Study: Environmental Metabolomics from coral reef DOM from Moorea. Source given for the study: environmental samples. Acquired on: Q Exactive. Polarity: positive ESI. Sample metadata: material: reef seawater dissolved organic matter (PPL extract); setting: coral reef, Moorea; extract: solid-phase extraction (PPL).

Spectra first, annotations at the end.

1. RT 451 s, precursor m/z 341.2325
99.0805	11	C6H11O+
123.0805	26	C8H11O+
125.0962	13	C8H13O+
131.0856	9	C10H11+
149.0963	33	C10H13O+ (loss of C9H20O4)
217.1591	10
219.1383	12
273.1849	28	C18H25O2+ (loss of CH8O3)
291.1954	100	C18H27O3+ (loss of CH6O2)
305.2108	14	C19H29O3+ (loss of 2 H2O)
2. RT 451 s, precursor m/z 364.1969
83.0492	3
101.0597	9	C5H9O2+
111.0440	32	C6H7O2+
115.0753	5	C6H11O2+
129.0546	11	C6H9O3+
143.0703	7	C7H11O3+
161.0809	3
169.0860	3
187.0965	100	C9H15O4+ (loss of C7H15NO4)
201.1121	56	C10H17O4+ (loss of C6H13NO4)
3. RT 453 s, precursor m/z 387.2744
81.0700	40	C6H9+
85.1014	39	C6H13+
93.0702	34	C7H9+
95.0856	61	C7H11+
107.0857	39	C8H11+
109.1010	31	C8H13+
113.0962	52	C7H13O+
121.1014	49	C9H13+
277.2162	100	C18H29O2+ (loss of C3H10O4)
295.2284	29
4. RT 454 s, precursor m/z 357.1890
81.0701	10	C6H9+
88.0215	8
93.0700	9	C7H9+
105.0482	17
107.0858	9	C8H11+
109.0649	17	C7H9O+
217.1224	10	C14H17O2+ (loss of C2H13NaO5)
235.1327	13	C14H19O3+ (loss of C2H11NaO4)
322.1727	9
357.1880	100	C16H30NaO7+ (precursor)
5. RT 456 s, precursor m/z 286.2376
88.0758	4	C4H10NO+ (loss of C12H22O2)
112.0757	10	C6H10NO+ (loss of C10H22O2)
143.0941	3
158.0813	1	C7H12NO3+ (loss of C9H20)
199.1930	2
200.2009	8	C12H26NO+ (loss of C4H6O2)
228.1959	4	C13H26NO2+ (loss of C3H6O)
240.1959	17	C14H26NO2+ (loss of C2H6O)
271.2141	18
286.2375	100	C16H32NO3+ (precursor)
6. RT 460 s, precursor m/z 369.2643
81.0702	15	C6H9+
93.0700	13	C7H9+
95.0492	24	C6H7O+
107.0857	16	C8H11+
109.1013	19	C8H13+
119.0856	13	C9H11+
165.1277	52	C11H17O+
206.1540	16
207.1581	27
277.2163	100	C18H29O2+ (loss of C3H8O3)
7. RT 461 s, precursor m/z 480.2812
85.0287	21	C4H5O2+
101.0599	62	C5H9O2+
111.0442	66	C6H7O2+
129.0548	47	C6H9O3+
183.1019	21	C10H15O3+
187.0968	100	C9H15O4+
241.1435	27	C13H21O4+
245.1386	49	C12H21O5+
259.1543	83	C13H23O5+
445.2443	69	C22H37O9+ (loss of H2O + NH3)
8. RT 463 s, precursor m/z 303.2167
85.1014	50	C6H13+
93.0700	65	C7H9+
95.0857	94	C7H11+
109.1013	58	C8H13+ (loss of C8H18O5)
113.0962	100	C7H13O+ (loss of C9H18O4)
119.0857	89	C9H11+ (loss of C7H20O5)
137.0963	70	C9H13O+ (loss of C7H18O4)
249.1850	52	C16H25O2+ (loss of 3 H2O)
267.1955	53	C16H27O3+ (loss of 2 H2O)
285.1227	67

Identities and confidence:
1 (341.2325): C19H33O5+; most likely C19H32O5 as [M+H]+. No structure assigned.
2 (364.1969): C16H30NO8+; most likely C16H26O8 as [M+NH4]+. No structure assigned.
3 (387.2744): Ion formula C21H39O6+; adduct and structure open. (p = 0.97)
4 (357.1890): Ion formula C16H30NaO7+; adduct and structure open. Another ion of the same compound would help confirm this. (p = 0.95)
5 (286.2376): Best ion formula, uncertain: C16H32NO3+.
6 (369.2643): Ion formula C21H37O5+; adduct and structure open. (p = 0.99)
7 (480.2812): C22H42NO10+; most likely C22H38O10 as [M+NH4]+. No structure assigned. (p = 0.99)
8 (303.2167): C16H31O5+; most likely C16H30O5 as [M+H]+. No structure assigned. (p = 0.92)
